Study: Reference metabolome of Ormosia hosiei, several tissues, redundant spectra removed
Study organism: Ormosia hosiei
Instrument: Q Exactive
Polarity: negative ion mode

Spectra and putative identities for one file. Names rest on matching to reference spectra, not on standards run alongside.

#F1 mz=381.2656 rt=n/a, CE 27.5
59.013 4
170.058 4
217.003 6
277.182 77 C17H25O3- (loss of C5H12O2)
278.185 8
279.197 21 C17H27O3- (loss of C5H10O2)
295.192 100 C17H27O4- (loss of C5H10O)
296.196 11
363.255 18 C22H35O4- (loss of H2O)
381.265 8 C22H37O5- precursor
Identity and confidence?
Ion C22H37O5-, likely [M-H]- of C22H38O5; structure open. Class: Fatty Acyls. Confidence 0.99.

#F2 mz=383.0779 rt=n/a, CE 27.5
59.013 13
121.029 100 C7H5O2-
181.065 5 C13H9O-
191.035 11 C10H7O4- (loss of C10H8O4)
225.056 8 C14H9O3- (loss of C6H6O5)
295.062 11 C17H11O5- (loss of C3H4O3)
311.094 16 C18H15O5- (loss of C2O3)
313.072 18 C17H13O6- (loss of C3H2O2)
339.088 16 C19H15O6- (loss of CO2)
383.077 33 C20H15O8- precursor
Which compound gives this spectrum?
Ion C20H15O8-, likely [M-H]- of C20H16O8; structure open. Confidence 0.94.
Candidates for C20H16O8 [M-H]-, with the chance of each: O=C1OCCOC(=O)c2ccc(cc2)C(=O)OCCOC(=O)c2ccc1cc2: 34%; O=C1OCCOC(=O)c2ccccc2C(=O)OCCOC(=O)c2ccccc21: 15%; O=C1OCCOC(=O)c2cccc(c2)C(=O)OCCOC(=O)c2cccc1c2: 9%; something else: 42%

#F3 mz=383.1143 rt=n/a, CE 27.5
188.011 5
241.051 5 C14H9O4- (loss of C7H10O3)
269.046 8 C15H9O5- (loss of C6H10O2)
291.197 5
297.041 10 C16H9O6- (loss of C5H10O)
298.049 58 C16H10O6-•
309.208 15
313.072 15 C17H13O6- (loss of C4H6O)
344.054 9
383.114 100 C21H19O7- precursor
What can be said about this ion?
The ion is C21H19O7-. Confidence 1.00.

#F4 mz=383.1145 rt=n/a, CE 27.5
188.011 6
241.051 6 C14H9O4- (loss of C7H10O3)
269.046 8 C15H9O5- (loss of C6H10O2)
297.041 10 C16H9O6- (loss of C5H10O)
298.049 62 C16H10O6-•
312.064 6
313.072 16 C17H13O6- (loss of C4H6O)
344.054 11
368.090 7 C20H16O7-•
383.114 100 C21H19O7- precursor
Which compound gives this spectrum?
The ion is C21H19O7-. Confidence 1.00.

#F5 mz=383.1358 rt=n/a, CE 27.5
87.008 19
107.049 17 C7H7O-
112.052 15
121.029 47 C7H5O2-
147.045 22 C9H7O2-
163.040 16 C9H7O3-
178.063 14 C10H10O3-•
179.071 12 C10H11O3-
323.114 12 C16H19O7- (loss of C2H4O2)
383.136 100 C18H23O9- precursor
What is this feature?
The ion is C18H23O9-. Confidence 0.98.

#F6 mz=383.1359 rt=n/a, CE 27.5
87.008 13
97.065 28
107.049 8
121.029 53 C7H5O2-
122.037 18 C7H6O2-•
147.044 21 C9H7O2-
163.040 16 C9H7O3-
191.035 8 C10H7O4- (loss of C8H16O5)
323.113 11 C16H19O7- (loss of C2H4O2)
383.135 100 C18H23O9- precursor
Which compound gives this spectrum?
The ion is C18H23O9-. Confidence 0.98.

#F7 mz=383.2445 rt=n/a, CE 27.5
59.013 12
89.023 5
91.039 23
195.139 15 C12H19O2- (loss of C9H16O4)
221.155 10 C14H21O2- (loss of C7H14O4)
223.134 6 C13H19O3- (loss of C8H16O3)
291.197 38 C18H27O3- (loss of C3H8O3)
292.201 4
309.208 100 C18H29O4- (loss of C3H6O2)
310.211 8
Which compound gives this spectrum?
The ion is C21H35O6-. Class: Fatty Acyls. Confidence 1.00.

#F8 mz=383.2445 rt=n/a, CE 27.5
59.013 12
89.023 5
91.039 23
195.139 15 C12H19O2- (loss of C9H16O4)
221.155 10 C14H21O2- (loss of C7H14O4)
223.134 6 C13H19O3- (loss of C8H16O3)
291.197 38 C18H27O3- (loss of C3H8O3)
292.201 4
309.208 100 C18H29O4- (loss of C3H6O2)
310.211 8
Which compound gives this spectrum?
The ion is C21H35O6-. Confidence 1.00.

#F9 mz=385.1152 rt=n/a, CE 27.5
72.992 38
97.065 10
108.021 9
121.029 46 C7H5O2-
122.037 8 C7H6O2-•
163.039 11 C9H7O3-
179.035 43 C9H7O4-
180.042 10 C9H8O4-•
277.109 8 C15H17O5- (loss of C2H4O5)
385.115 100 C17H21O10- precursor
What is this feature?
Ion C17H21O10-, likely [M-H]- of C17H22O10; structure open. Confidence 0.99.

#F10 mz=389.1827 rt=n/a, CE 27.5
59.013 7
71.013 4
89.023 3
113.023 3
165.128 24 C11H17O-
183.139 75 C11H19O2-
184.142 5
227.129 100 C12H19O4- (loss of C6H10O5)
228.132 7
251.129 3
What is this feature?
Ion C18H29O9-, likely [M-H]- of C18H30O9; structure open. Confidence 0.99.

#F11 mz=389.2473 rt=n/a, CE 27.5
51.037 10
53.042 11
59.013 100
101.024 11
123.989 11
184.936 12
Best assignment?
Unassigned.

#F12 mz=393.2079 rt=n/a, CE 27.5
109.029 22 C6H5O2-
121.029 18 C7H5O2-
135.044 55 C8H7O2-
147.045 12 C9H7O2-
173.060 10 C11H9O2-
241.124 9 C16H17O2- (loss of C9H12O2)
245.155 9 C16H21O2- (loss of C9H8O2)
257.155 21 C17H21O2- (loss of C8H8O2)
271.171 39 C18H23O2- (loss of C7H6O2)
393.208 100 C25H29O4- precursor
Annotation?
The ion is C25H29O4-. Confidence 0.95.

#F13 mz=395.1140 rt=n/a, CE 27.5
59.013 4
109.029 3 C6H5O2-
133.029 3 C8H5O2-
133.065 3 C9H9O-
297.043 2
323.057 3 C18H11O6- (loss of C4H8O)
351.126 3
367.120 9 C21H19O6- (loss of CO)
380.089 3
395.114 100 C22H19O7- precursor
Identity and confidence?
The ion is C22H19O7-. Confidence 0.98.

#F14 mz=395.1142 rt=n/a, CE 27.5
148.016 17
307.062 5 C18H11O5- (loss of C4H8O2)
323.093 7 C19H15O5- (loss of C3H4O2)
335.057 5 C19H11O6- (loss of C3H8O)
351.087 5 C20H15O6- (loss of C2H4O)
365.064 3
377.103 8 C22H17O6- (loss of H2O)
380.091 78 C21H16O7-•
381.094 9
395.114 100 C22H19O7- precursor
Which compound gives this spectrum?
The ion is C22H19O7-. Confidence 0.98.

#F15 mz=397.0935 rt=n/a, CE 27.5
109.029 8 C6H5O2-
133.029 11 C8H5O2-
135.044 5 C8H7O2-
147.044 5 C9H7O2-
177.055 4 C10H9O3-
191.071 14 C11H11O3-
201.019 11
355.083 4 C19H15O7- (loss of C2H2O)
379.082 7 C21H15O7- (loss of H2O)
397.093 100 C21H17O8- precursor
Annotation?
The ion is C21H17O8-. Confidence 0.98.

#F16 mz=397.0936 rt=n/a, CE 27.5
109.029 6 C6H5O2-
133.029 8 C8H5O2-
135.044 5 C8H7O2-
147.045 3 C9H7O2-
177.055 3 C10H9O3-
201.019 8
245.046 3 C13H9O5- (loss of C8H8O3)
355.083 3 C19H15O7- (loss of C2H2O)
379.083 6 C21H15O7- (loss of H2O)
397.093 100 C21H17O8- precursor
What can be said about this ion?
The ion is C21H17O8-. Confidence 0.98.

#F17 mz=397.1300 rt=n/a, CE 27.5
281.046 10 C16H9O5- (loss of C6H12O2)
295.062 7 C17H11O5- (loss of C5H10O2)
296.069 10 C17H12O5-•
297.077 17 C17H13O5- (loss of C5H8O2)
309.077 22 C18H13O5- (loss of C4H8O2)
327.088 10 C18H15O6- (loss of C4H6O)
328.059 11 C17H12O7-•
358.070 4
379.119 6 C22H19O6- (loss of H2O)
397.130 100 C22H21O7- precursor
Identity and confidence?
The ion is C22H21O7-. Confidence 0.99.

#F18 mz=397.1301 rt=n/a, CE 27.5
133.029 3 C8H5O2-
295.061 4 C17H11O5- (loss of C5H10O2)
297.077 15 C17H13O5- (loss of C5H8O2)
309.077 33 C18H13O5- (loss of C4H8O2)
310.081 4
326.080 5 C18H14O6-•
327.088 20 C18H15O6- (loss of C4H6O)
358.070 16
379.120 5 C22H19O6- (loss of H2O)
397.130 100 C22H21O7- precursor
Best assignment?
The ion is C22H21O7-. Confidence 0.99.

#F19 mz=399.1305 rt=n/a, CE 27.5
72.992 43
97.065 21
108.021 13 C6H4O2-•
121.029 48 C7H5O2-
137.024 13 C7H5O3-
163.040 11 C9H7O3-
179.035 57 C9H7O4-
180.042 13 C9H8O4-•
277.109 12 C15H17O5- (loss of C3H6O5)
399.130 100 C18H23O10- precursor
Annotation?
Ion C18H23O10-, likely [M-H]- of C18H24O10; structure open. Confidence 0.95.

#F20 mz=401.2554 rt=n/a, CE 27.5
59.013 11
87.044 6
91.039 7
195.139 7 C12H19O2-
197.118 28 C11H17O3-
239.165 67 C14H23O3- (loss of C7H14O4)
291.197 16 C18H27O3- (loss of C3H10O4)
309.208 45 C18H29O4- (loss of C3H8O3)
327.218 100 C18H31O5- (loss of C3H6O2)
328.222 11
What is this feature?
The ion is C21H37O7-. Confidence 0.99.

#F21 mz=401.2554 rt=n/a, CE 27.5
59.013 11
87.044 6
91.039 7
195.139 7 C12H19O2-
197.118 28 C11H17O3-
239.165 67 C14H23O3- (loss of C7H14O4)
291.197 16 C18H27O3- (loss of C3H10O4)
309.208 45 C18H29O4- (loss of C3H8O3)
327.218 100 C18H31O5- (loss of C3H6O2)
328.222 11
Which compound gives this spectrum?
The ion is C21H37O7-. Confidence 0.99.

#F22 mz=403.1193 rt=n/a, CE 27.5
133.029 6 C8H5O2-
199.076 3 C13H11O2-
223.077 4 C15H11O2- (loss of C9H8O4)
241.087 12 C15H13O3- (loss of C9H6O3)
267.067 5 C16H11O4- (loss of C8H8O2)
343.098 4 C22H15O4- (loss of C2H4O2)
361.109 11 C22H17O5- (loss of C2H2O)
375.126 2
385.109 8 C24H17O5- (loss of H2O)
403.119 100 C24H19O6- precursor
Best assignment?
The ion is C24H19O6-. Confidence 0.97.

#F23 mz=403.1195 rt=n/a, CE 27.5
109.029 2 C6H5O2-
133.029 5 C8H5O2-
135.045 3 C8H7O2-
157.065 3 C11H9O-
199.076 17 C13H11O2-
223.076 2 C15H11O2- (loss of C9H8O4)
241.087 3 C15H13O3- (loss of C9H6O3)
359.093 2 C22H15O5- (loss of C2H4O)
361.109 13 C22H17O5- (loss of C2H2O)
403.119 100 C24H19O6- precursor
Identity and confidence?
Ion C24H19O6-, likely [M-H]- of C24H20O6; structure open. Confidence 0.94.

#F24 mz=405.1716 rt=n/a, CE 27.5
263.072 2 C17H11O3- (loss of C8H14O2)
295.062 4 C17H11O5- (loss of C8H14)
307.062 19 C18H11O5- (loss of C7H14)
347.093 4 C21H15O5- (loss of C4H10)
349.109 2 C21H17O5- (loss of C4H8)
350.116 2 C21H18O5-•
361.109 3 C22H17O5- (loss of C3H8)
382.107 5
389.140 2 C24H21O5- (loss of CH4)
405.171 100 C25H25O5- precursor
Best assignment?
C25H26O5, [M-H]-: 6,8-diprenylgenistein or an isomer (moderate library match). CC(C)=CCc1c(O)c(CC=C(C)C)c2occ(-c3ccc(O)cc3)c(=O)c2c1O

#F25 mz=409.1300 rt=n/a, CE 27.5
148.016 3
255.066 3 C15H11O4- (loss of C8H10O3)
363.087 5 C21H15O6- (loss of C2H6O)
364.096 6 C21H16O6-•
366.111 7 C21H18O6-•
376.096 5 C22H16O6-•
378.111 7 C22H18O6-•
394.107 27 C22H18O7-•
395.111 3
409.130 100 C23H21O7- precursor
Annotation?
The ion is C23H21O7-. Confidence 0.99.

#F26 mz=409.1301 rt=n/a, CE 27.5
148.016 4
255.066 3 C15H11O4- (loss of C8H10O3)
363.088 5 C21H15O6- (loss of C2H6O)
364.095 8 C21H16O6-•
366.111 5 C21H18O6-•
376.096 8 C22H16O6-•
378.112 5 C22H18O6-•
394.107 25 C22H18O7-•
395.110 3
409.130 100 C23H21O7- precursor
What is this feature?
The ion is C23H21O7-. Confidence 0.99.

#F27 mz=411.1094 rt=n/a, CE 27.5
59.013 3
323.057 17 C18H11O6- (loss of C4H8O2)
335.057 17 C19H11O6- (loss of C3H8O2)
353.067 15 C19H13O7- (loss of C3H6O)
366.075 8 C20H14O7-•
378.075 13 C21H14O7-•
393.097 4 C22H17O7- (loss of H2O)
396.086 28 C21H16O8-•
397.089 3
411.109 100 C22H19O8- precursor
Which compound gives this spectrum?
Ion C22H19O8-, likely [M-H]- of C22H20O8; structure open. Confidence 0.98.

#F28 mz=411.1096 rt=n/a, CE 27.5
297.077 5 C17H13O5- (loss of C5H6O3)
323.057 17 C18H11O6- (loss of C4H8O2)
335.057 17 C19H11O6- (loss of C3H8O2)
353.067 15 C19H13O7- (loss of C3H6O)
366.075 8 C20H14O7-•
367.120 4 C21H19O6- (loss of CO2)
378.075 15 C21H14O7-•
393.098 5 C22H17O7- (loss of H2O)
396.085 33 C21H16O8-•
411.109 100 C22H19O8- precursor
Identity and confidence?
Ion C22H19O8-, likely [M-H]- of C22H20O8; structure open. Confidence 0.97.

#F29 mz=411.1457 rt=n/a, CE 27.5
311.057 6 C17H11O6- (loss of C6H12O)
323.057 24 C18H11O6- (loss of C5H12O)
335.057 12
341.067 6 C18H13O7- (loss of C5H10)
353.067 13 C19H13O7- (loss of C4H10)
366.112 9 C21H18O6-•
378.111 9 C22H18O6-•
393.135 6 C23H21O6- (loss of H2O)
396.122 24 C22H20O7-•
411.146 100 C23H23O7- precursor
What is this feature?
Ion C23H23O7-, likely [M-H]- of C23H24O7; structure open. Confidence 0.99.

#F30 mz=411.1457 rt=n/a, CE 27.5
323.057 25 C18H11O6- (loss of C5H12O)
335.057 15
353.067 8 C19H13O7- (loss of C4H10)
366.111 14 C21H18O6-•
378.112 15 C22H18O6-•
379.117 3
381.136 3
393.136 7 C23H21O6- (loss of H2O)
396.122 18 C22H20O7-•
411.146 100 C23H23O7- precursor
Identity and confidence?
Ion C23H23O7-, likely [M-H]- of C23H24O7; structure open. Confidence 0.99.
